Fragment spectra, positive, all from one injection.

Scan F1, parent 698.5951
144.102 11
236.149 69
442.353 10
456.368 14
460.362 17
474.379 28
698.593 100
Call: Fragments are those of a DGTS or DGTA betaine lipid. Mass fits DGTS 31:0, C41H79NO7, as [M+H]+. Elutes at 539 s.
Annotated peaks: 698.593 = C41H80NO7+ precursor; 474.379 = C26H52NO6+; 460.362 = C25H50NO6+; 456.368 = C26H50NO5+; 442.353 = C25H48NO5+; 236.149 = C10H22NO5+; 144.102 = C7H14NO2+

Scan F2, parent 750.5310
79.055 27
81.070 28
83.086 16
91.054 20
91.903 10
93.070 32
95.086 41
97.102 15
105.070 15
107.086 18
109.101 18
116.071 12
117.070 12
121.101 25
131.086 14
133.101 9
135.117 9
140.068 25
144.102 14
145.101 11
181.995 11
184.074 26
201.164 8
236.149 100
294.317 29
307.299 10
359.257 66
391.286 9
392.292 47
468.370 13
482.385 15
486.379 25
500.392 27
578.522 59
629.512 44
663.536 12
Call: Fragments are those of a DGTS or DGTA betaine lipid. Mass fits DGTS 36:9, C46H71NO7, as [M+H]+. Only the total of carbons and double bonds is known. Elutes at 541 s.
Annotated peaks: 663.536 = C44H71O4+; 629.512 = C40H69O5+; 486.379 = C27H52NO6+; 482.385 = C28H52NO5+; 468.370 = C27H50NO5+; 392.292 = C24H40O4+•; 391.286 = C24H39O4+; 359.257 = C23H35O3+; 307.299 = C21H39O+; 294.317 = C20H40N+; 236.149 = C10H22NO5+; 201.164 = C15H21+; 145.101 = C11H13+; 144.102 = C7H14NO2+; 135.117 = C10H15+; 133.101 = C10H13+; 131.086 = C10H11+; 121.101 = C9H13+; 117.070 = C9H9+; 116.071 = C5H10NO2+; 109.101 = C8H13+; 107.086 = C8H11+; 105.070 = C8H9+; 97.102 = C7H13+; 95.086 = C7H11+; 93.070 = C7H9+; 91.054 = C7H7+; 83.086 = C6H11+; 81.070 = C6H9+; 79.055 = C6H7+

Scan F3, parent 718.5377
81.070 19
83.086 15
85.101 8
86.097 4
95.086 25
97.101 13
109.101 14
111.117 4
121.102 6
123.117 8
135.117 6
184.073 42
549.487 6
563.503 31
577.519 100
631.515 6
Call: Ion formula C39H77NO8P+; adduct and structure open. Class: Glycerophospholipids. Estimated probability 1.00. Elutes at 541 s.
Annotated peaks: 577.519 = C37H69O4+; 563.503 = C36H67O4+; 549.487 = C35H65O4+; 184.073 = C5H15NO4P+; 135.117 = C10H15+; 123.117 = C9H15+; 121.102 = C9H13+; 111.117 = C8H15+; 109.101 = C8H13+; 97.101 = C7H13+; 95.086 = C7H11+; 86.097 = C5H12N+; 85.101 = C6H13+; 83.086 = C6H11+; 81.070 = C6H9+

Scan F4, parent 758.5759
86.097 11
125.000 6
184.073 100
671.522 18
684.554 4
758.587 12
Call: Lipid PC 34:2 (C42H80NO8P, [M+H]+); chains and positions are not fixed. Estimated probability 0.98. Elutes at 544 s.
Annotated peaks: 184.073 = C5H15NO4P+; 125.000 = C2H6O4P+; 86.097 = C5H12N+

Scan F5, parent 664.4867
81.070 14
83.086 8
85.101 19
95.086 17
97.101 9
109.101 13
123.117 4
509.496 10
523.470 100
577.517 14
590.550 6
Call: Ion formula C35H71NO8P+; adduct and structure open. Estimated probability 1.00. Elutes at 545 s.
Annotated peaks: 523.470 = C33H63O4+; 509.496 = C33H65O3+; 123.117 = C9H15+; 109.101 = C8H13+; 97.101 = C7H13+; 95.086 = C7H11+; 85.101 = C6H13+; 83.086 = C6H11+; 81.070 = C6H9+

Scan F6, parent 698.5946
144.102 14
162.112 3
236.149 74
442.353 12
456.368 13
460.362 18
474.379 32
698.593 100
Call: [M+H]+ of DGTS 31:0, C41H79NO7 (rule-based lipid annotation). Only the total of carbons and double bonds is known. Elutes at 545 s.
Annotated peaks: 698.593 = C41H80NO7+ precursor; 474.379 = C26H52NO6+; 460.362 = C25H50NO6+; 456.368 = C26H50NO5+; 442.353 = C25H48NO5+; 236.149 = C10H22NO5+; 162.112 = C7H16NO3+; 144.102 = C7H14NO2+

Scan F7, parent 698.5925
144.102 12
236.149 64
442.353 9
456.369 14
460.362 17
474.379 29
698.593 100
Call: Fragments are those of a DGTS or DGTA betaine lipid. Mass fits DGTS 31:0, C41H79NO7, as [M+H]+. Only the total of carbons and double bonds is known. Elutes at 551 s.
Annotated peaks: 698.593 = C41H80NO7+ precursor; 474.379 = C26H52NO6+; 460.362 = C25H50NO6+; 456.369 = C26H50NO5+; 442.353 = C25H48NO5+; 236.149 = C10H22NO5+; 144.102 = C7H14NO2+

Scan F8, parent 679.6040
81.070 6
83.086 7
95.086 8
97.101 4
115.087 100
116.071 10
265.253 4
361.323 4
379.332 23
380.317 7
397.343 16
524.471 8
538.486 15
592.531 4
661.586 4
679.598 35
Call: Likely formula C41H78N2O5 ([M+H]+, ion C41H79N2O5+). Estimated probability 0.96. Elutes at 551 s.
Candidates for C41H78N2O5 [M+H]+, with the chance of each: CCCCCCCCC=CCCCCCCCC(=O)OC(CCCCCCCCCCCCCCC)CC(=O)NC(CCCN)C(=O)O (in silico), p=10%; CCCCCCCCC=CCCCCCCCC(=O)OC(CCCCCCCCC)CCCCCCCC(=O)NC(CCCN)C(=O)O, p=10%; something else, p=80%
Annotated peaks: 679.598 = C41H79N2O5+ precursor; 661.586 = C41H77N2O4+; 592.531 = C37H70NO4+; 538.486 = C33H64NO4+; 524.471 = C32H62NO4+; 397.343 = C23H45N2O3+; 380.317 = C23H42NO3+; 379.332 = C23H43N2O2+; 361.323 = C23H41N2O+; 265.253 = C18H33O+; 116.071 = C5H10NO2+; 115.087 = C5H11N2O+; 97.101 = C7H13+; 95.086 = C7H11+; 83.086 = C6H11+; 81.070 = C6H9+

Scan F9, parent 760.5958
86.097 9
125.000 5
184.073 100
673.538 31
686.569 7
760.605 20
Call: Unknown. Elutes at 553 s.

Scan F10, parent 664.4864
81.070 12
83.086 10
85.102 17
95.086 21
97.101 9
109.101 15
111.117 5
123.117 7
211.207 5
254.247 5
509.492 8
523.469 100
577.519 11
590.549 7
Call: Ion formula C35H71NO8P+; adduct and structure open. Estimated probability 1.00. Elutes at 553 s.
Annotated peaks: 523.469 = C33H63O4+; 509.492 = C33H65O3+; 254.247 = C16H32NO+; 211.207 = C14H27O+; 123.117 = C9H15+; 111.117 = C8H15+; 109.101 = C8H13+; 97.101 = C7H13+; 95.086 = C7H11+; 85.102 = C6H13+; 83.086 = C6H11+; 81.070 = C6H9+

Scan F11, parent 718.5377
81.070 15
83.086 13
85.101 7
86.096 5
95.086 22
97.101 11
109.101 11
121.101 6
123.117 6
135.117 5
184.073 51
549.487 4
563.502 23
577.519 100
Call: Ion formula C39H77NO8P+; adduct and structure open. Class: Glycerophospholipids. Estimated probability 1.00. Elutes at 554 s.
Annotated peaks: 577.519 = C37H69O4+; 563.502 = C36H67O4+; 549.487 = C35H65O4+; 184.073 = C5H15NO4P+; 135.117 = C10H15+; 123.117 = C9H15+; 121.101 = C9H13+; 109.101 = C8H13+; 97.101 = C7H13+; 95.086 = C7H11+; 86.096 = C5H12N+; 85.101 = C6H13+; 83.086 = C6H11+; 81.070 = C6H9+

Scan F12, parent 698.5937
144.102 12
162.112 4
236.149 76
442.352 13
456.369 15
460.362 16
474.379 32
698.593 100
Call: Level 3: DGTS 31:0 | C41H79NO7 | [M+H]+. Sum composition; the individual chains are not resolved. Elutes at 556 s.
Annotated peaks: 698.593 = C41H80NO7+ precursor; 474.379 = C26H52NO6+; 460.362 = C25H50NO6+; 456.369 = C26H50NO5+; 442.352 = C25H48NO5+; 236.149 = C10H22NO5+; 162.112 = C7H16NO3+; 144.102 = C7H14NO2+

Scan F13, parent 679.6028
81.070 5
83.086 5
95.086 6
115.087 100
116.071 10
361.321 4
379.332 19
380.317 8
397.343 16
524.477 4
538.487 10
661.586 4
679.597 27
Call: Likely formula C41H78N2O5 ([M+H]+, ion C41H79N2O5+). Class: Carboxylic acids and derivatives. Estimated probability 0.96. Elutes at 556 s.
Candidates for C41H78N2O5 [M+H]+, with the chance of each: CCCCCCCCC=CCCCCCCCC(=O)OC(CCCCCCCCCCCCCCC)CC(=O)NC(CCCN)C(=O)O (in silico), p=10%; CCCCCCCCC=CCCCCCCCC(=O)OC(CCCCCCCCC)CCCCCCCC(=O)NC(CCCN)C(=O)O, p=10%; something else, p=80%
Annotated peaks: 679.597 = C41H79N2O5+ precursor; 661.586 = C41H77N2O4+; 538.487 = C33H64NO4+; 397.343 = C23H45N2O3+; 380.317 = C23H42NO3+; 379.332 = C23H43N2O2+; 361.321 = C23H41N2O+; 116.071 = C5H10NO2+; 115.087 = C5H11N2O+; 95.086 = C7H11+; 83.086 = C6H11+; 81.070 = C6H9+

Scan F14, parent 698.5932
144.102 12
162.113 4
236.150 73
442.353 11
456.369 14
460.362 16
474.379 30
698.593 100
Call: Lipid: DGTS 31:0 (C41H79NO7, [M+H]+). Elutes at 562 s.
Annotated peaks: 698.593 = C41H80NO7+ precursor; 474.379 = C26H52NO6+; 460.362 = C25H50NO6+; 456.369 = C26H50NO5+; 442.353 = C25H48NO5+; 236.150 = C10H22NO5+; 162.113 = C7H16NO3+; 144.102 = C7H14NO2+

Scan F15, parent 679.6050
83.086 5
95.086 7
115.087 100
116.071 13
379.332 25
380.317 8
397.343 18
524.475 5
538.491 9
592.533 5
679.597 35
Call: Likely formula C41H78N2O5 ([M+H]+, ion C41H79N2O5+). Estimated probability 0.96. Elutes at 562 s.
Candidates for C41H78N2O5 [M+H]+, with the chance of each: CCCCCCCCC=CCCCCCCCC(=O)OC(CCCCCCCCCCCCCCC)CC(=O)NC(CCCN)C(=O)O (in silico), p=10%; CCCCCCCCC=CCCCCCCCC(=O)OC(CCCCCCCCC)CCCCCCCC(=O)NC(CCCN)C(=O)O, p=10%; something else, p=80%
Annotated peaks: 679.597 = C41H79N2O5+ precursor; 592.533 = C37H70NO4+; 397.343 = C23H45N2O3+; 380.317 = C23H42NO3+; 379.332 = C23H43N2O2+; 116.071 = C5H10NO2+; 115.087 = C5H11N2O+; 95.086 = C7H11+; 83.086 = C6H11+

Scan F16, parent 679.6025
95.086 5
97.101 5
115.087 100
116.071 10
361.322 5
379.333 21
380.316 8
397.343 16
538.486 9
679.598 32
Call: Likely formula C41H78N2O5 ([M+H]+, ion C41H79N2O5+). Class: Carboxylic acids and derivatives. Estimated probability 0.97. Elutes at 563 s.
Candidates for C41H78N2O5 [M+H]+, with the chance of each: CCCCCCCCC=CCCCCCCCC(=O)OC(CCCCCCCCCCCCCCC)CC(=O)NC(CCCN)C(=O)O (in silico), p=10%; CCCCCCCCC=CCCCCCCCC(=O)OC(CCCCCCCCC)CCCCCCCC(=O)NC(CCCN)C(=O)O, p=10%; something else, p=80%
Annotated peaks: 679.598 = C41H79N2O5+ precursor; 538.486 = C33H64NO4+; 397.343 = C23H45N2O3+; 380.316 = C23H42NO3+; 379.333 = C23H43N2O2+; 361.322 = C23H41N2O+; 116.071 = C5H10NO2+; 115.087 = C5H11N2O+; 97.101 = C7H13+; 95.086 = C7H11+

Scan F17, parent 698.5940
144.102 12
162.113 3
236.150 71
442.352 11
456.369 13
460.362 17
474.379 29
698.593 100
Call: DGTS or DGTA betaine lipid; DGTS 31:0; C41H79NO7; [M+H]+. Only the total of carbons and double bonds is known. Elutes at 568 s.
Annotated peaks: 698.593 = C41H80NO7+ precursor; 474.379 = C26H52NO6+; 460.362 = C25H50NO6+; 456.369 = C26H50NO5+; 442.352 = C25H48NO5+; 236.150 = C10H22NO5+; 162.113 = C7H16NO3+; 144.102 = C7H14NO2+

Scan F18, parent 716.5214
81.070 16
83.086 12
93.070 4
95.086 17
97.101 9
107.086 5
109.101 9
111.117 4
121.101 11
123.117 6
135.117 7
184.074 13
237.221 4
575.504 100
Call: Ion formula C39H75NO8P+; adduct and structure open. Class: Glycerophospholipids. Estimated probability 0.93. Elutes at 569 s.
Annotated peaks: 575.504 = C37H67O4+; 237.221 = C16H29O+; 184.074 = C5H15NO4P+; 135.117 = C10H15+; 123.117 = C9H15+; 121.101 = C9H13+; 111.117 = C8H15+; 109.101 = C8H13+; 107.086 = C8H11+; 97.101 = C7H13+; 95.086 = C7H11+; 93.070 = C7H9+; 83.086 = C6H11+; 81.070 = C6H9+

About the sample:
Acquired on: Q Exactive
Sample: run type: blank
Study: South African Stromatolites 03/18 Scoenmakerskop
